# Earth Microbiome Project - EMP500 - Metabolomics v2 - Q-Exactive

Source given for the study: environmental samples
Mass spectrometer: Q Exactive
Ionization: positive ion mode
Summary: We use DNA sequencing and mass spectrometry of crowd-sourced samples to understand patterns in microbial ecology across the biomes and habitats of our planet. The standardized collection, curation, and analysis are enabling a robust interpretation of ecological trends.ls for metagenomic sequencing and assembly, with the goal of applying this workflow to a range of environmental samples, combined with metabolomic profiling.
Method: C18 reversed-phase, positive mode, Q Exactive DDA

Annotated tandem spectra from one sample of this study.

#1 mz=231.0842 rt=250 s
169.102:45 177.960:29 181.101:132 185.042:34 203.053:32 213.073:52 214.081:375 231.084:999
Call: Best ion formula, uncertain: C14H15OS+.
Structure candidates for C14H14OS [M+H]+, most likely first: 1-methyl-4-(4-methylphenyl)sulfinylbenzene, Cc1ccc(S(=O)c2ccc(C)cc2)cc1, p=13% | something else, p=87%
Annotated peaks: m/z 169.102 C13H13+ loss of CH2OS | m/z 181.101 C14H13+ loss of H2OS | m/z 185.042 C12H9S+ loss of C2H6O | m/z 203.053 C12H11OS+ loss of C2H4 | m/z 213.073 C14H13S+ loss of H2O | m/z 214.081 C14H14S+• | m/z 231.084 C14H15OS+ (precursor)

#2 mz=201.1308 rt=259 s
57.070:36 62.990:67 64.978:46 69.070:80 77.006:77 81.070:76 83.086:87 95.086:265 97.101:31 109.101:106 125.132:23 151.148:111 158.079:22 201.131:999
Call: Composition C11H21OS+; not identified further.
Annotated peaks: m/z 57.070 C4H9+ | m/z 62.990 CH3OS+ | m/z 69.070 C5H9+ | m/z 77.006 C2H5OS+ | m/z 81.070 C6H9+ | m/z 83.086 C6H11+ | m/z 95.086 C7H11+ | m/z 97.101 C7H13+ | m/z 109.101 C8H13+ loss of C3H8OS | m/z 125.132 C9H17+ loss of C2H4OS | m/z 151.148 C11H19+ loss of H2OS | m/z 201.131 C11H21OS+ (precursor)

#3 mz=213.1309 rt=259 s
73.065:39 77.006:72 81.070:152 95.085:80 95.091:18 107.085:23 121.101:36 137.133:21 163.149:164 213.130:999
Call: Composition C12H21OS+; not identified further.
Annotated peaks: m/z 73.065 C4H9O+ | m/z 77.006 C2H5OS+ | m/z 81.070 C6H9+ | m/z 95.085 C7H11+ | m/z 107.085 C8H11+ | m/z 121.101 C9H13+ loss of C3H8OS | m/z 137.133 C10H17+ loss of C2H4OS | m/z 163.149 C12H19+ loss of H2OS | m/z 213.130 C12H21OS+ (precursor)

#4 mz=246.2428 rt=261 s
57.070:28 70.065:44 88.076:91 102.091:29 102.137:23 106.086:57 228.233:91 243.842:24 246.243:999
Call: Composition C14H32NO2+; not identified further.
Annotated peaks: m/z 57.070 C4H9+ | m/z 228.233 C14H30NO+ loss of H2O | m/z 246.243 C14H32NO2+ (precursor)

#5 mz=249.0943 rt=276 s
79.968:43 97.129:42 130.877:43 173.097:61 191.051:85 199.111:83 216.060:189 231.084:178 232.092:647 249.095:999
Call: Composition C14H17O2S+; not identified further. This ion alone may not settle the call.
Annotated peaks: m/z 199.111 C14H15O+ loss of H2OS | m/z 216.060 C13H12OS+• | m/z 231.084 C14H15OS+ loss of H2O | m/z 232.092 C14H16OS+• | m/z 249.095 C14H17O2S+ (precursor)

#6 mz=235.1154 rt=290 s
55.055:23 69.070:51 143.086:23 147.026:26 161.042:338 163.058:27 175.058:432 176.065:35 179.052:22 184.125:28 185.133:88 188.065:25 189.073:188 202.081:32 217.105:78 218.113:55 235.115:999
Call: Composition C14H19OS+; not identified further.
Annotated peaks: m/z 55.055 C4H7+ | m/z 69.070 C5H9+ | m/z 143.086 C11H11+ loss of C3H8OS | m/z 147.026 C9H7S+ loss of C5H12O | m/z 161.042 C10H9S+ loss of C4H10O | m/z 163.058 C10H11S+ loss of C4H8O | m/z 175.058 C11H11S+ loss of C3H8O | m/z 179.052 C10H11OS+ loss of C4H8 | m/z 185.133 C14H17+ loss of H2OS | m/z 189.073 C12H13S+ loss of C2H6O | m/z 217.105 C14H17S+ loss of H2O | m/z 218.113 C14H18S+• | m/z 235.115 C14H19OS+ (precursor)

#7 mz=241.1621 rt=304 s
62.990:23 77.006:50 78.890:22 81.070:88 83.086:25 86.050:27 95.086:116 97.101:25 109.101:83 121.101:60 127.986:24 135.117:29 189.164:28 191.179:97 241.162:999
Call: Composition C14H25OS+; not identified further.
Annotated peaks: m/z 62.990 CH3OS+ | m/z 77.006 C2H5OS+ | m/z 81.070 C6H9+ | m/z 83.086 C6H11+ | m/z 95.086 C7H11+ | m/z 97.101 C7H13+ | m/z 109.101 C8H13+ | m/z 121.101 C9H13+ | m/z 135.117 C10H15+ | m/z 189.164 C14H21+ loss of H4OS | m/z 191.179 C14H23+ loss of H2OS | m/z 241.162 C14H25OS+ (precursor)

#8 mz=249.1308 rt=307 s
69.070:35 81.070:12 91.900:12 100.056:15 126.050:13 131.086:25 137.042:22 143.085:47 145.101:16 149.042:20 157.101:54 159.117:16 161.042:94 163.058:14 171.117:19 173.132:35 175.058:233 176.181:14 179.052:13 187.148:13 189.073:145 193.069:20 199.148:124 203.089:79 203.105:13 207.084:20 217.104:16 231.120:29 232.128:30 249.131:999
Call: Composition C15H21OS+; not identified further.
Annotated peaks: m/z 69.070 C5H9+ | m/z 81.070 C6H9+ | m/z 131.086 C10H11+ | m/z 137.042 C8H9S+ | m/z 143.085 C11H11+ | m/z 145.101 C11H13+ | m/z 149.042 C9H9S+ | m/z 157.101 C12H13+ loss of C3H8OS | m/z 159.117 C12H15+ loss of C3H6OS | m/z 161.042 C10H9S+ loss of C5H12O | m/z 163.058 C10H11S+ loss of C5H10O | m/z 171.117 C13H15+ loss of C2H6OS | m/z 173.132 C13H17+ loss of C2H4OS | m/z 175.058 C11H11S+ loss of C4H10O | m/z 179.052 C10H11OS+ loss of C5H10 | m/z 187.148 C14H19+ loss of CH2OS | m/z 189.073 C12H13S+ loss of C3H8O | m/z 193.069 C11H13OS+ loss of C4H8 | m/z 199.148 C15H19+ loss of H2OS | m/z 203.089 C13H15S+ loss of C2H6O | m/z 207.084 C12H15OS+ loss of C3H6 | m/z 217.104 C14H17S+ loss of CH4O | m/z 231.120 C15H19S+ loss of H2O | m/z 232.128 C15H20S+• | m/z 249.131 C15H21OS+ (precursor)

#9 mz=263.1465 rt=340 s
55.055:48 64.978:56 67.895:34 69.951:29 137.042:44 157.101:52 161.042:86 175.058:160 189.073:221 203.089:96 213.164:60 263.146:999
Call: Best ion formula, uncertain: C16H23OS+.
Annotated peaks: m/z 55.055 C4H7+ | m/z 137.042 C8H9S+ | m/z 157.101 C12H13+ | m/z 161.042 C10H9S+ | m/z 175.058 C11H11S+ loss of C5H12O | m/z 189.073 C12H13S+ loss of C4H10O | m/z 203.089 C13H15S+ loss of C3H8O | m/z 213.164 C16H21+ loss of H2OS | m/z 263.146 C16H23OS+ (precursor)

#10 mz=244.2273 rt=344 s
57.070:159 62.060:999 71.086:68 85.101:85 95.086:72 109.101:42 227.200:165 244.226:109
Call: C14H29NO2, seen as [M+H]+. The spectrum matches N-lauroylethanolamine, C(CCCCC)CCCCCC(=O)NCCO (MSI level 2). Chain, branch and double-bond positions are not determined. Class: Organonitrogen compounds.
Annotated peaks: m/z 57.070 C4H9+ | m/z 62.060 C2H8NO+ | m/z 71.086 C5H11+ | m/z 95.086 C7H11+ | m/z 109.101 C8H13+ | m/z 227.200 C14H27O2+ loss of NH3 | m/z 244.226 C14H30NO2+ (precursor)

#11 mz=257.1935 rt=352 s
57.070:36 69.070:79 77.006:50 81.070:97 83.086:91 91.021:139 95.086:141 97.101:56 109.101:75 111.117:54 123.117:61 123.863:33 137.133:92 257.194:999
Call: Level 4: C15H29OS+.
Annotated peaks: m/z 57.070 C4H9+ | m/z 69.070 C5H9+ | m/z 77.006 C2H5OS+ | m/z 81.070 C6H9+ | m/z 83.086 C6H11+ | m/z 91.021 C3H7OS+ | m/z 95.086 C7H11+ | m/z 97.101 C7H13+ | m/z 109.101 C8H13+ | m/z 111.117 C8H15+ | m/z 123.117 C9H15+ | m/z 137.133 C10H17+ | m/z 257.194 C15H29OS+ (precursor)

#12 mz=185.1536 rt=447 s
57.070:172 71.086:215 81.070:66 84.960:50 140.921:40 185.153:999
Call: Ion C11H21O2+, likely [M+H]+ of C11H20O2; structure open.
Structure candidates for C11H20O2 [M+H]+, most likely first: 2-Ethylhexyl acrylate, C=CC(=O)OCC(CC)CCCC, p=33% | something else, p=67%
Annotated peaks: m/z 57.070 C4H9+ | m/z 71.086 C5H11+ | m/z 81.070 C6H9+ | m/z 185.153 C11H21O2+ (precursor)

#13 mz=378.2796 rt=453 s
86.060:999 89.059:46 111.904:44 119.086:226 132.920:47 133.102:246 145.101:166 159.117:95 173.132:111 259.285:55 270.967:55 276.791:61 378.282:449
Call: Best ion formula, uncertain: C26H36NO+.
Structure candidates for C26H35NO [M+H]+, most likely first: CC1C=C(c2ccccc2)C2(C)CCC3C(CCC4N(C)C(=O)CCC34C)C12, p=14% | CC1CC2N(C)C(=O)CCC2(C)C2CCC3(C)C(c4ccccc4)=CCC3C12, p=12% | CN1C(=O)CCC2(C)C3CCC4(C)C(=Cc5ccccc5)CCC4C3CCC12, p=9% | Cc1cc(C)cc(CN2CCCC3(CC(c4cc(C)cc(C)c4C)CO3)C2)c1, p=5% | Cc1cc(C)c(C)c(C2COC3(CCCN(Cc4ccc(C)c(C)c4)C3)C2)c1, p=4% | something else, p=56%
Annotated peaks: m/z 86.060 C4H8NO+ | m/z 119.086 C9H11+ | m/z 133.102 C10H13+ | m/z 145.101 C11H13+ | m/z 159.117 C12H15+ | m/z 173.132 C13H17+ | m/z 378.282 C26H36NO+ (precursor)
